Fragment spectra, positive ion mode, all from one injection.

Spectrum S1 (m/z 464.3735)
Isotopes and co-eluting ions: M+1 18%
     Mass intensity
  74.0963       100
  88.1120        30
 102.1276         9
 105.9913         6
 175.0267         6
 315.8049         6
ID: Ion formula C28H50NO4+; adduct and structure open. Retention time: 20.7 min. Energy setting: 30.
Fragment ions: 74.0963: C4H12N+; 88.1120: C5H14N+; 102.1276: C6H16N+

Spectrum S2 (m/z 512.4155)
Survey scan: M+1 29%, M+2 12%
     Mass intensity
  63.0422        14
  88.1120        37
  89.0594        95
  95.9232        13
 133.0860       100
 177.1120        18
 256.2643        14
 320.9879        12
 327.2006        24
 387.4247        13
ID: Ion formula C26H58NO8+; adduct and structure open. Likely class: Organooxygen compounds. Retention time: 20.7 min. Energy setting: 30.
Fragment ions: 89.0594: C4H9O2+; 133.0860: C6H13O3+; 177.1120: C8H17O4+; 327.2006: C14H31O8+

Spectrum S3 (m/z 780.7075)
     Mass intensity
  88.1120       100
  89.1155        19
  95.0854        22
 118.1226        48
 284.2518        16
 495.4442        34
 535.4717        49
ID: Ion formula C48H94NO6+; adduct and structure open. Likely class: Glycerolipids. Retention time: 20.7 min. Energy setting: 30.
Fragment ions: 95.0854: C7H11+; 535.4717: C34H63O4+

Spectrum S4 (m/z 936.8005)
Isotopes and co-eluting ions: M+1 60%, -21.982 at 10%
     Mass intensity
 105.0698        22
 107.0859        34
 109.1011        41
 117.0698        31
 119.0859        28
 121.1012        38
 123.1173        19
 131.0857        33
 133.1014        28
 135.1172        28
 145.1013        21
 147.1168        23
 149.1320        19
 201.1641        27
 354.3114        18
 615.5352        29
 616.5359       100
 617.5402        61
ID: triacylglycerol; TG 57:7; C60H102O6; [M+NH4]+. Retention time: 20.6 min. Energy setting: 30.
Fragment ions: 105.0698: C8H9+; 107.0859: C8H11+; 109.1011: C8H13+; 117.0698: C9H9+; 119.0859: C9H11+; 121.1012: C9H13+; 123.1173: C9H15+; 131.0857: C10H11+; 133.1014: C10H13+; 135.1172: C10H15+; 145.1013: C11H13+; 147.1168: C11H15+; 149.1320: C11H17+; 201.1641: C15H21+; 615.5352: C40H71O4+

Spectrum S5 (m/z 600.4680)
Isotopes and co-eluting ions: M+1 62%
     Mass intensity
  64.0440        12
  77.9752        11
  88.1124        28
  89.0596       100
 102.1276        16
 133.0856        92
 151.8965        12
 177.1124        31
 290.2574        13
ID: Ion formula C30H66NO10+; adduct and structure open. Likely class: Organooxygen compounds. Retention time: 20.7 min. Energy setting: 30.
Fragment ions: 89.0596: C4H9O2+; 133.0856: C6H13O3+; 177.1124: C8H17O4+

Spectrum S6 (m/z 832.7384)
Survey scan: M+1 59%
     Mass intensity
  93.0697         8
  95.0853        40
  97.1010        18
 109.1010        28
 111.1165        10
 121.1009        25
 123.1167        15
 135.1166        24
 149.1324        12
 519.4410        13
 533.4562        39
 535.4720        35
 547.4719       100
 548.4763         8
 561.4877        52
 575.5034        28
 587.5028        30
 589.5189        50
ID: Lipid: TG 49:3 (C52H94O6, [M+NH4]+). Retention time: 20.6 min. Energy setting: 30.
Fragment ions: 93.0697: C7H9+; 95.0853: C7H11+; 97.1010: C7H13+; 109.1010: C8H13+; 111.1165: C8H15+; 121.1009: C9H13+; 123.1167: C9H15+; 135.1166: C10H15+; 149.1324: C11H17+; 519.4410: C33H59O4+; 533.4562: C34H61O4+; 535.4720: C34H63O4+; 547.4719: C35H63O4+; 561.4877: C36H65O4+; 575.5034: C37H67O4+; 587.5028: C38H67O4+; 589.5189: C38H69O4+

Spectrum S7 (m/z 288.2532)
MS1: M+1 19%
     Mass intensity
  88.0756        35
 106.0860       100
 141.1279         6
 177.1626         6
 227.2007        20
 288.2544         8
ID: Lauryl diethanolamide, CCCCCCCCCCCC(=O)N(CCO)CCO or a close isomer (C16H33NO3, [M+H]+). Likely class: Fatty Acyls. Retention time: 20.6 min. Energy setting: 30.
Fragment ions: 88.0756: C4H10NO+; 106.0860: C4H12NO2+; 141.1279: C9H17O+; 177.1626: C13H21+; 227.2007: C14H27O2+ (loss of C2H7NO); 288.2544: precursor
Ranked candidates for C16H33NO3 [M+H]+: 0.16 Lauryl diethanolamide, CCCCCCCCCCCC(=O)N(CCO)CCO; 0.84 other

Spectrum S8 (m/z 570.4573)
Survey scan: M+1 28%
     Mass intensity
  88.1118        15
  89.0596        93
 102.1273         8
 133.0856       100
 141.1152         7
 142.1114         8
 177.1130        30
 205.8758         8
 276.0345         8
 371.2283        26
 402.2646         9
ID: Likely formula C29H60O9 ([M+NH4]+, ion C29H64NO9+). Likely class: Organooxygen compounds. Retention time: 20.7 min. Energy setting: 30.
Fragment ions: 89.0596: C4H9O2+; 133.0856: C6H13O3+
Ranked candidates for C29H60O9 [M+NH4]+: 0.26 CCCCCCCCCCCC(C)OCCOCCOCCOCCOCCOCCOCCOCCO; 0.14 CCCCCCCCCCCCCOCCOCCOCCOCCOCCOCCOCCOCCO; 0.04 CCCCCCCCCCC(CC)OCCOCCOCCOCCOCCOCCOCCOCCO (in silico); 0.03 CCCCCCC(CCCCCC)OCCOCCOCCOCCOCCOCCOCCOCCO (in silico); 0.53 other

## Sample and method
Species: Caenorhabditis elegans
Mass spectrometer: Thermo Orbitrap ID-X Tribrid
Study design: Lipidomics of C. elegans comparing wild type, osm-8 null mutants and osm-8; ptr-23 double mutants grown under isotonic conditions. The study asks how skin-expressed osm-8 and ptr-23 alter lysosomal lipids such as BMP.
Sample: time: day 1 adult; material: whole worms (day 1 adults); medium: NGM plates with OP50, 51 mM NaCl; genotype: osm-8(dr170) mutant; method: positive mode lipidomics, C18
Study: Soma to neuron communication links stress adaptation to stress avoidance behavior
